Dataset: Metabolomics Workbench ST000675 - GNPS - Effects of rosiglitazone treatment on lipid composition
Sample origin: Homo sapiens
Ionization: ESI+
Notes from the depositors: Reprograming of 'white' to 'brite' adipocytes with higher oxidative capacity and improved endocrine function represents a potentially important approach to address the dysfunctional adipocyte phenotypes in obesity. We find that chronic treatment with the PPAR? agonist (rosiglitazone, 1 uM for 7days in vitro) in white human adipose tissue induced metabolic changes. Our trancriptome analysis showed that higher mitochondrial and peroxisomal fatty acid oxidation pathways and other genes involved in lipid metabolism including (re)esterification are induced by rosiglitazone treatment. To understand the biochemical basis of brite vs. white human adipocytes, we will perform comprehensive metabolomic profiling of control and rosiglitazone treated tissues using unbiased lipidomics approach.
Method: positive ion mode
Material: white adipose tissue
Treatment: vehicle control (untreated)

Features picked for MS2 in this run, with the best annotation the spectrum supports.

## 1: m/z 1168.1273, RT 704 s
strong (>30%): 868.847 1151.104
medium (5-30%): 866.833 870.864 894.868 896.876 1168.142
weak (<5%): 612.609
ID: Not annotated.

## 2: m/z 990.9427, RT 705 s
strong (>30%): 691.659 [C45H87O4+] 717.676 [C47H89O4+] 990.941 [precursor]
medium (5-30%): 577.519 [C37H69O4+] 605.549 [C39H73O4+] 689.644 [C45H85O4+]
weak (<5%): 549.487 [C35H65O4+] 661.613 [C43H81O4+]
ID: Level 3: TG 60:1 | C63H120O6 | [M+NH4]+.

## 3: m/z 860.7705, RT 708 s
strong (>30%): 563.501 [C36H67O4+] 860.768 [precursor]
medium (5-30%): 561.488 [C36H65O4+] 575.502 [C37H67O4+] 587.502 [C38H67O4+] 589.517 [C38H69O4+] 601.519 [C39H69O4+] 843.746 [C54H99O6+ loss of NH3]
weak (<5%): 562.504 [C32H68NO6+] 573.491 [C37H65O4+] 577.521 [C37H69O4+] 578.524 603.523 603.544
ID: [M+NH4]+ of TG 51:3, C54H98O6 (rule-based lipid annotation).

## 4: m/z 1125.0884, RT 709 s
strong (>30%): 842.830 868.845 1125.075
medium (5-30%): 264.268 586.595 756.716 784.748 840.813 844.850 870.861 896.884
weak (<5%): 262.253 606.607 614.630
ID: No annotation.

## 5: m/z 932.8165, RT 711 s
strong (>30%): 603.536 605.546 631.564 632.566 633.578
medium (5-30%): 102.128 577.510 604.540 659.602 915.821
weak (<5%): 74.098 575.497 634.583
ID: Not annotated.

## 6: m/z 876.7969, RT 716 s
strong (>30%): 577.519 [C37H69O4+] 603.535 [C39H71O4+] 876.800 [precursor]
medium (5-30%): 575.504 [C37H67O4+] 576.509 [C37H68O4+•] 578.525 579.529 602.525 859.774 [C55H103O6+ loss of NH3]
ID: Level 3: TG 52:2 | C55H102O6 | [M+NH4]+. Sum composition; the individual chains are not resolved.

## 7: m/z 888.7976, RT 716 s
strong (>30%): 589.520 [C38H69O4+] 888.798 [precursor]
medium (5-30%): 591.535 [C38H71O4+] 601.516 [C39H69O4+] 603.536 [C39H71O4+]
weak (<5%): 575.505 [C37H67O4+] 615.525 615.548 871.780 [C56H103O6+ loss of NH3]
ID: Lipid: TG 53:3 (C56H102O6, [M+NH4]+). Sum composition; the individual chains are not resolved.

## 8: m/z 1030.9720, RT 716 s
strong (>30%): 731.691 [C48H91O4+] 1030.974 [precursor]
medium (5-30%): 575.504 [C37H67O4+] 603.535 [C39H71O4+] 733.707 [C48H93O4+] 757.709 [C50H93O4+]
weak (<5%): 617.554 [C40H73O4+] 631.565 [C41H75O4+] 703.659 [C46H87O4+] 729.681 [C48H89O4+] 759.728 [C50H95O4+]
ID: Tentative composition C66H128NO6+.
